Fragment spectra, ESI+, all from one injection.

{"title": 1, "charge": "1+", "prec_mz": 386.1449, "mz_values": [386.148, 369.117, 368.133, 351.145, 351.108, 350.125, 333.134, 333.097, 323.114, 322.131, 315.123, 315.087, 305.138, 305.103, 304.121, 287.128, 287.092, 277.107, 259.097, 245.080, 243.102, 241.087, 231.102, 217.087, 215.106, 196.946, 189.091, 173.096], "intensity_values": [24, 59, 31, 42, 100, 22, 42, 53, 36, 20, 20, 18, 25, 57, 15, 33, 29, 26, 34, 16, 17, 20, 16, 17, 21, 24, 18, 16], "ann": ["C17H24NO9+ precursor", "", "", "", "C17H19O8+", "C17H20NO7+", "", "C17H17O7+", "C16H19O7+", "", "", "C17H15O6+", "", "C16H17O6+", "", "", "C16H15O5+", "C15H17O5+", "C15H15O4+", "C14H13O4+", "C15H15O3+", "C15H13O3+", "C14H15O3+", "C13H13O3+", "C14H15O2+", "", "C12H13O2+", "C12H13O+"]}
The ion is C17H24NO9+. Estimated probability 1.00. RT 3.1 min.

{"title": 2, "charge": "1+", "prec_mz": 265.1549, "mz_values": [265.155, 248.127, 248.091, 247.144, 247.110, 229.134, 220.097, 219.150, 219.114, 219.052, 206.081, 205.098, 204.139, 201.090, 201.043, 192.102, 178.110, 177.103, 176.107, 173.096, 162.091, 159.081, 145.101, 133.101, 131.085, 124.076, 120.081, 86.097], "intensity_values": [100, 2, 2, 63, 4, 2, 3, 18, 2, 2, 1, 1, 1, 1, 4, 1, 1, 2, 2, 1, 2, 1, 1, 1, 1, 1, 1, 3], "ann": ["C14H21N2O3+ precursor", "", "", "C14H19N2O2+", "", "", "C12H14NO3+", "C13H19N2O+", "", "", "", "", "", "", "", "", "", "", "", "", "", "", "", "", "", "", "", "C5H12N+"]}
The ion is C14H21N2O3+. Estimated probability 1.00. RT 3.2 min.

{"title": 3, "charge": "1+", "prec_mz": 400.1607, "mz_values": [400.159, 383.137, 383.096, 382.114, 365.124, 365.086, 364.140, 364.105, 347.150, 347.113, 347.076, 337.130, 337.092, 336.111, 329.102, 319.118, 319.081, 301.107, 291.124, 283.097, 273.112, 259.097, 257.118, 255.101, 241.087, 227.108, 215.107, 213.091], "intensity_values": [30, 65, 22, 25, 100, 44, 19, 21, 20, 75, 26, 47, 27, 21, 32, 74, 33, 62, 22, 20, 36, 24, 24, 26, 20, 25, 19, 21], "ann": ["C18H26NO9+ precursor", "", "", "", "C18H21O8+", "", "C18H22NO7+", "", "", "C18H19O7+", "", "", "C16H17O8+", "", "C18H17O6+", "C17H19O6+", "C16H15O7+", "C17H17O5+", "", "C17H15O4+", "C16H17O4+", "C15H15O4+", "C16H17O3+", "C16H15O3+", "C15H13O3+", "C15H15O2+", "C14H15O2+", "C14H13O2+"]}
The ion is C18H26NO9+. Estimated probability 1.00. RT 3.2 min.

{"title": 4, "charge": "1+", "prec_mz": 291.1342, "mz_values": [291.134, 274.107, 274.072, 273.159, 273.124, 273.086, 263.139, 259.108, 256.095, 249.185, 247.146, 247.109, 246.112, 245.128, 232.096, 231.113, 216.090, 214.110, 213.102, 199.112, 191.082, 185.096, 175.112, 171.117, 157.101, 145.102, 143.086, 105.070], "intensity_values": [100, 3, 2, 6, 37, 4, 3, 36, 2, 3, 2, 2, 3, 11, 2, 54, 2, 3, 2, 3, 2, 2, 2, 3, 3, 2, 2, 2], "ann": ["C15H19N2O4+ precursor", "C15H16NO4+", "", "", "C15H17N2O3+", "", "C14H19N2O3+", "C14H15N2O3+", "", "", "", "", "C14H16NO3+", "C14H17N2O2+", "", "C13H15N2O2+", "", "", "C13H13N2O+", "C14H15O+", "C10H11N2O2+", "", "", "C13H15+", "C12H13+", "C11H13+", "C11H11+", ""]}
The ion is C15H19N2O4+. Estimated probability 1.00. RT 3.2 min.

{"title": 5, "charge": "1+", "prec_mz": 309.1447, "mz_values": [309.144, 292.119, 291.133, 291.096, 277.118, 274.107, 273.122, 264.123, 263.141, 263.094, 247.145, 246.113, 245.127, 245.078, 217.084, 203.105, 189.091, 185.097, 175.111, 173.096, 161.062, 159.081, 145.101, 135.047, 124.076, 119.086, 113.060, 113.034], "intensity_values": [100, 14, 44, 17, 7, 7, 11, 8, 11, 7, 7, 10, 7, 6, 7, 7, 8, 5, 7, 7, 6, 6, 5, 24, 7, 5, 14, 8], "ann": ["C15H21N2O5+ precursor", "C15H18NO5+", "C15H19N2O4+", "", "C14H17N2O4+", "C15H16NO4+", "", "C14H18NO4+", "", "", "C14H19N2O2+", "C14H16NO3+", "", "", "", "", "C12H13O2+", "C13H13O+", "C12H15O+", "C12H13O+", "", "C11H11O+", "C11H13+", "", "C7H10NO+", "C9H11+", "C6H9O2+", "C4H5N2O2+"]}
The ion is C15H21N2O5+. Estimated probability 0.99. RT 3.2 min.

{"title": 6, "charge": "1+", "prec_mz": 386.1448, "mz_values": [386.147, 369.164, 369.116, 368.132, 351.145, 351.108, 350.127, 333.134, 333.097, 323.113, 322.130, 315.123, 315.086, 305.138, 305.102, 287.122, 287.096, 277.107, 261.112, 259.098, 245.081, 243.102, 217.086, 215.107, 213.091, 201.091, 199.111, 111.044], "intensity_values": [36, 21, 61, 28, 43, 100, 23, 50, 54, 51, 19, 24, 18, 29, 60, 35, 37, 27, 18, 25, 16, 20, 19, 24, 15, 16, 18, 21], "ann": ["C17H24NO9+ precursor", "", "", "", "", "C17H19O8+", "", "", "C17H17O7+", "C16H19O7+", "C16H20NO6+", "", "C17H15O6+", "", "C16H17O6+", "", "", "C15H17O5+", "C15H17O4+", "C15H15O4+", "C14H13O4+", "C15H15O3+", "C13H13O3+", "C14H15O2+", "C14H13O2+", "C13H13O2+", "C14H15O+", "C6H7O2+"]}
C17H24NO9+; most likely C17H20O9 as [M+NH4]+. No structure assigned. Estimated probability 0.94. RT 3.3 min.

{"title": 7, "charge": "1+", "prec_mz": 279.1341, "mz_values": [279.134, 262.107, 261.160, 261.124, 247.108, 247.072, 235.146, 235.109, 234.113, 233.129, 229.098, 219.057, 218.119, 216.102, 203.118, 190.122, 188.109, 188.094, 187.112, 176.094, 175.124, 173.095, 159.081, 149.024, 147.092, 146.084, 145.102, 124.076], "intensity_values": [56, 6, 4, 15, 56, 5, 2, 6, 6, 6, 3, 25, 2, 5, 24, 3, 4, 5, 3, 7, 4, 4, 3, 5, 100, 3, 3, 4], "ann": ["C14H19N2O4+ precursor", "C14H16NO4+", "", "C14H17N2O3+", "C13H15N2O3+", "", "", "", "C13H16NO3+", "C13H17N2O2+", "", "", "", "C13H14NO2+", "C12H15N2O+", "", "", "", "", "", "", "", "", "C8H5O3+", "C9H11N2+", "", "", ""]}
C14H19N2O4+; most likely C14H18N2O4 as [M+H]+. No structure assigned. Estimated probability 0.79. RT 3.3 min.
Chance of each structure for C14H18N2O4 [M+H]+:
  alpha-ribazole, Cc1cc2ncn(C3OC(CO)C(O)C3O)c2cc1C: 13%
  something else: 87%

{"title": 8, "charge": "1+", "prec_mz": 265.1549, "mz_values": [265.156, 248.126, 248.092, 247.145, 247.108, 220.097, 219.152, 219.114, 206.117, 202.087, 201.090, 178.123, 173.096, 166.086, 159.081, 149.024, 147.077, 146.060, 145.102, 136.076, 133.101, 130.050, 129.066, 124.076, 120.081, 119.086, 91.054, 84.045], "intensity_values": [100, 5, 7, 16, 10, 5, 6, 5, 7, 5, 4, 5, 4, 79, 4, 6, 8, 6, 4, 13, 4, 62, 8, 5, 57, 4, 12, 15], "ann": ["C14H21N2O3+ precursor", "", "", "C14H19N2O2+", "", "C12H14NO3+", "", "", "C12H16NO2+", "C12H12NO2+", "", "C11H16NO+", "C12H13O+", "C9H12NO2+", "C11H11O+", "C8H5O3+", "C5H11N2O3+", "C9H8NO+", "C11H13+", "C8H10NO+", "C10H13+", "C5H8NO3+", "C5H9N2O2+", "C7H10NO+", "C8H10N+", "C9H11+", "C7H7+", "C4H6NO+"]}
The ion is C14H21N2O3+. Estimated probability 0.99. RT 3.4 min.

{"title": 9, "charge": "1+", "prec_mz": 193.1436, "mz_values": [176.070, 175.112, 175.088, 175.076, 165.091, 161.071, 151.076, 149.097, 148.076, 147.117, 147.081, 147.044, 135.081, 134.060, 133.102, 133.065, 130.065, 123.080, 119.086, 119.049, 118.065, 117.091, 109.065, 107.086, 105.070, 99.081, 91.054, 81.070], "intensity_values": [11, 8, 6, 13, 8, 13, 12, 5, 11, 14, 23, 8, 6, 6, 15, 14, 7, 10, 20, 6, 5, 100, 6, 7, 23, 11, 16, 7], "ann": ["", "", "", "", "", "", "", "", "", "", "", "", "", "", "", "", "", "C8H11O+", "", "", "", "C6H13O2+", "C7H9O+", "C8H11+", "C8H9+", "C6H11O+", "C7H7+", "C6H9+"]}
C9H21O4+; most likely C9H20O4 as [M+H]+. No structure assigned. Estimated probability 0.92. RT 3.4 min.

{"title": 10, "charge": "1+", "prec_mz": 293.1498, "mz_values": [293.150, 276.123, 275.139, 275.104, 261.123, 258.113, 257.128, 248.128, 248.092, 247.147, 247.104, 231.150, 230.142, 230.118, 229.136, 203.105, 202.124, 201.089, 187.111, 159.117, 159.080, 150.092, 138.091, 138.055, 136.076, 133.101, 130.086, 124.076], "intensity_values": [100, 10, 65, 7, 5, 8, 5, 4, 3, 5, 3, 4, 3, 5, 8, 3, 3, 4, 4, 3, 3, 4, 5, 3, 5, 3, 3, 3], "ann": ["C15H21N2O4+ precursor", "C15H18NO4+", "C15H19N2O3+", "", "C14H17N2O3+", "C15H16NO3+", "C15H17N2O2+", "C14H18NO3+", "C13H14NO4+", "", "", "C14H19N2O+", "", "C14H16NO2+", "", "", "C13H16NO+", "", "C13H15O+", "C12H15+", "", "C9H12NO+", "C8H12NO+", "C7H8NO2+", "C8H10NO+", "", "C6H12NO2+", "C7H10NO+"]}
The ion is C15H21N2O4+. Estimated probability 1.00. RT 3.4 min.

{"title": 11, "charge": "1+", "prec_mz": 306.1703, "mz_values": [306.171, 289.120, 288.160, 288.125, 288.088, 274.144, 273.136, 262.181, 260.165, 260.129, 258.113, 256.134, 253.107, 228.138, 228.104, 225.113, 207.102, 205.086, 200.144, 187.133, 179.108, 175.075, 173.060, 165.092, 147.081, 143.086, 119.086, 96.081], "intensity_values": [100, 1, 15, 4, 2, 21, 1, 1, 4, 2, 1, 8, 1, 7, 2, 2, 2, 1, 1, 5, 1, 2, 2, 1, 1, 1, 1, 9], "ann": ["C17H24NO4+ precursor", "", "C17H22NO3+", "", "", "C16H20NO3+", "", "C16H24NO2+", "C16H22NO2+", "C15H18NO3+", "C15H16NO3+", "C16H18NO2+", "", "C15H18NO+", "", "C12H17O4+", "C12H15O3+", "C12H13O3+", "C14H18N+", "C10H19O3+", "C11H15O2+", "C11H11O2+", "C11H9O2+", "C10H13O2+", "C10H11O+", "C11H11+", "C9H11+", "C6H10N+"]}
C17H24NO4+; most likely C17H23NO4 as [M+H]+. No structure assigned. Estimated probability 0.86. RT 3.5 min.

{"title": 12, "charge": "1+", "prec_mz": 400.1604, "mz_values": [400.158, 383.135, 382.107, 365.161, 365.124, 365.086, 347.150, 347.113, 337.129, 337.091, 336.108, 329.139, 329.102, 319.118, 301.144, 301.108, 291.123, 283.096, 275.128, 273.112, 259.097, 257.119, 255.102, 245.081, 231.102, 229.123, 215.108, 201.091], "intensity_values": [25, 55, 16, 17, 100, 28, 25, 67, 38, 20, 16, 15, 25, 64, 15, 46, 21, 14, 15, 28, 25, 16, 18, 15, 19, 20, 17, 16], "ann": ["C18H26NO9+ precursor", "C18H23O9+", "", "", "C18H21O8+", "", "", "C18H19O7+", "C17H21O7+", "C16H17O8+", "C16H18NO7+", "", "C18H17O6+", "C17H19O6+", "", "C17H17O5+", "C16H19O5+", "C17H15O4+", "C16H19O4+", "C16H17O4+", "C15H15O4+", "", "C16H15O3+", "", "C14H15O3+", "C15H17O2+", "C14H15O2+", "C13H13O2+"]}
The ion is C18H26NO9+. Estimated probability 1.00. RT 3.5 min.

{"title": 13, "charge": "1+", "prec_mz": 243.1342, "mz_values": [243.133, 225.123, 225.076, 197.129, 179.070, 169.134, 152.107, 151.076, 141.066, 132.102, 129.066, 123.080, 86.097, 84.045], "intensity_values": [8, 2, 1, 90, 2, 5, 1, 1, 2, 45, 40, 1, 100, 72], "ann": ["C11H19N2O4+ precursor", "", "", "C10H17N2O2+", "", "C9H17N2O+", "", "", "", "C6H14NO2+", "C5H9N2O2+", "", "C5H12N+", "C4H6NO+"]}
The ion is C11H19N2O4+. Likely class: Carboxylic acids and derivatives. Estimated probability 1.00. RT 3.5 min.

{"title": 14, "charge": "1+", "prec_mz": 293.1497, "mz_values": [293.150, 276.124, 275.139, 275.102, 261.124, 257.128, 249.161, 248.129, 247.144, 247.103, 247.098, 233.132, 231.150, 230.082, 229.134, 229.084, 203.106, 201.089, 187.111, 187.075, 173.096, 161.096, 159.117, 159.081, 157.102, 145.101, 131.086, 124.076], "intensity_values": [100, 5, 40, 5, 7, 4, 5, 5, 7, 2, 2, 4, 4, 2, 3, 2, 2, 2, 2, 2, 2, 2, 2, 2, 2, 2, 2, 2], "ann": ["C15H21N2O4+ precursor", "C15H18NO4+", "C15H19N2O3+", "", "C14H17N2O3+", "C15H17N2O2+", "C14H21N2O2+", "C14H18NO3+", "C14H19N2O2+", "", "", "", "C14H19N2O+", "C13H12NO3+", "C14H17N2O+", "", "", "", "", "C12H11O2+", "C12H13O+", "C11H13O+", "C12H15+", "C11H11O+", "C12H13+", "C11H13+", "C10H11+", "C7H10NO+"]}
The ion is C15H21N2O4+. Estimated probability 1.00. RT 3.5 min.

{"title": 15, "charge": "1+", "prec_mz": 400.1601, "mz_values": [400.163, 383.135, 382.154, 365.161, 365.124, 365.086, 364.142, 347.150, 347.113, 337.129, 329.139, 329.103, 319.118, 319.082, 301.144, 301.108, 291.123, 277.108, 273.113, 259.097, 257.118, 255.103, 245.118, 229.122, 227.107, 203.107, 148.112, 86.097], "intensity_values": [17, 46, 23, 16, 100, 17, 14, 29, 58, 45, 17, 22, 67, 16, 20, 40, 25, 17, 33, 19, 19, 21, 13, 16, 16, 14, 40, 18], "ann": ["C18H26NO9+ precursor", "C18H23O9+", "", "", "C18H21O8+", "", "", "", "C18H19O7+", "C17H21O7+", "", "C18H17O6+", "C17H19O6+", "C16H15O7+", "", "C17H17O5+", "C16H19O5+", "C15H17O5+", "C16H17O4+", "C15H15O4+", "C16H17O3+", "C16H15O3+", "C15H17O3+", "C15H17O2+", "C15H15O2+", "C13H15O2+", "", ""]}
The ion is C18H26NO9+. Estimated probability 1.00. RT 3.5 min.

{"title": 16, "charge": "1+", "prec_mz": 243.1341, "mz_values": [225.075, 207.102, 199.106, 197.129, 197.097, 197.081, 179.070, 165.055, 151.075, 139.076, 137.096, 137.060, 135.080, 133.101, 132.102, 129.066, 125.060, 123.081, 119.086, 109.065, 107.085, 105.070, 95.086, 95.049, 93.070, 86.097, 84.045, 81.070], "intensity_values": [12, 12, 22, 88, 10, 13, 31, 10, 25, 11, 12, 19, 14, 14, 47, 39, 10, 14, 13, 17, 21, 13, 11, 10, 10, 100, 71, 11], "ann": ["", "", "", "C10H17N2O2+", "", "C10H13O4+", "C10H11O3+", "C9H9O3+", "C9H11O2+", "C8H11O2+", "C9H13O+", "C8H9O2+", "C9H11O+", "C10H13+", "C6H14NO2+", "C5H9N2O2+", "C7H9O2+", "C8H11O+", "C9H11+", "C7H9O+", "C8H11+", "C8H9+", "C7H11+", "C6H7O+", "C7H9+", "C5H12N+", "C4H6NO+", "C6H9+"]}
C11H19N2O4+; most likely C11H18N2O4 as [M+H]+. No structure assigned. Estimated probability 0.78. RT 3.6 min.

{"title": 17, "charge": "1+", "prec_mz": 414.1759, "mz_values": [414.173, 397.157, 397.113, 396.124, 379.140, 379.101, 378.118, 361.129, 361.091, 351.145, 351.108, 343.118, 333.133, 333.097, 315.123, 315.087, 305.138, 305.102, 297.113, 291.123, 289.107, 287.129, 287.092, 273.113, 269.118, 259.097, 255.101, 227.108], "intensity_values": [40, 49, 32, 24, 100, 71, 23, 81, 30, 26, 47, 30, 67, 48, 51, 29, 22, 24, 26, 20, 19, 38, 21, 24, 23, 27, 20, 21], "ann": ["C19H28NO9+ precursor", "", "", "", "C19H23O8+", "", "", "C19H21O7+", "", "C18H23O7+", "C17H19O8+", "C19H19O6+", "C18H21O6+", "C17H17O7+", "C18H19O5+", "C17H15O6+", "C17H21O5+", "C16H17O6+", "C18H17O4+", "C16H19O5+", "C16H17O5+", "C17H19O4+", "C16H15O5+", "C16H17O4+", "C17H17O3+", "", "C16H15O3+", ""]}
C19H28NO9+; most likely C19H24O9 as [M+NH4]+. No structure assigned. Estimated probability 0.97. RT 3.6 min.

{"title": 18, "charge": "1+", "prec_mz": 293.1497, "mz_values": [293.150, 276.124, 275.139, 275.102, 261.124, 257.091, 248.128, 247.144, 247.098, 230.118, 229.087, 220.097, 204.139, 204.103, 202.123, 201.090, 190.086, 188.107, 187.112, 187.075, 173.096, 161.096, 159.117, 157.101, 152.070, 138.092, 136.076, 124.076], "intensity_values": [100, 4, 38, 4, 4, 2, 10, 7, 3, 4, 2, 4, 3, 3, 3, 3, 6, 2, 3, 2, 3, 2, 2, 2, 2, 2, 4, 3], "ann": ["C15H21N2O4+ precursor", "C15H18NO4+", "C15H19N2O3+", "", "C14H17N2O3+", "", "C14H18NO3+", "C14H19N2O2+", "", "C14H16NO2+", "C14H13O3+", "C12H14NO3+", "C13H18NO+", "C12H14NO2+", "C13H16NO+", "", "C11H12NO2+", "C12H14NO+", "C13H15O+", "C12H11O2+", "C12H13O+", "C11H13O+", "C12H15+", "C12H13+", "C8H10NO2+", "C8H12NO+", "C8H10NO+", "C7H10NO+"]}
C15H21N2O4+; most likely C15H20N2O4 as [M+H]+. No structure assigned. Estimated probability 0.75. RT 3.6 min.

{"title": 19, "charge": "1+", "prec_mz": 400.1606, "mz_values": [400.155, 383.134, 382.148, 365.161, 365.124, 365.085, 347.150, 347.113, 337.129, 337.091, 329.103, 323.114, 319.154, 319.118, 319.082, 301.144, 301.107, 291.123, 283.097, 275.128, 273.113, 259.097, 255.102, 245.118, 241.085, 231.102, 227.108, 215.107], "intensity_values": [26, 54, 20, 25, 100, 18, 29, 65, 50, 15, 24, 15, 16, 67, 16, 21, 46, 24, 15, 20, 33, 21, 18, 16, 17, 15, 16, 15], "ann": ["", "C18H23O9+", "", "", "C18H21O8+", "", "", "C18H19O7+", "C17H21O7+", "", "C18H17O6+", "C16H19O7+", "", "C17H19O6+", "C16H15O7+", "", "C17H17O5+", "C16H19O5+", "C17H15O4+", "C16H19O4+", "C16H17O4+", "C15H15O4+", "C16H15O3+", "C15H17O3+", "C15H13O3+", "C14H15O3+", "", "C14H15O2+"]}
The ion is C18H26NO9+. Estimated probability 1.00. RT 3.7 min.

{"title": 20, "charge": "1+", "prec_mz": 281.1498, "mz_values": [281.150, 264.124, 263.139, 263.100, 253.155, 249.124, 236.129, 235.144, 235.093, 217.121, 217.085, 208.134, 191.106, 190.123, 189.091, 177.090, 175.112, 175.075, 173.096, 161.096, 147.081, 133.102, 124.076, 122.060, 119.086, 105.070, 96.081, 87.044], "intensity_values": [100, 9, 12, 6, 8, 4, 7, 5, 6, 4, 7, 11, 4, 5, 7, 4, 5, 5, 4, 6, 5, 4, 14, 6, 4, 5, 6, 35], "ann": ["C14H21N2O4+ precursor", "C14H18NO4+", "C14H19N2O3+", "", "C13H21N2O3+", "C13H17N2O3+", "C13H18NO3+", "C13H19N2O2+", "", "", "C13H13O3+", "C12H18NO2+", "C12H15O2+", "C12H16NO+", "C12H13O2+", "C11H13O2+", "C12H15O+", "C11H11O2+", "C12H13O+", "C11H13O+", "C10H11O+", "C10H13+", "C7H10NO+", "C7H8NO+", "C9H11+", "C8H9+", "C6H10N+", "C4H7O2+"]}
Ion formula probably C14H21N2O4+. Estimated probability 0.77. RT 3.7 min.

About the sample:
Source given for the study: environmental samples
MS platform: Q Exactive
Sample: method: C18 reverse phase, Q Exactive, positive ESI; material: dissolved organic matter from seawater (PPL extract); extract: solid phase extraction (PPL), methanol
Title: Lab ETNP 2017 and 2018
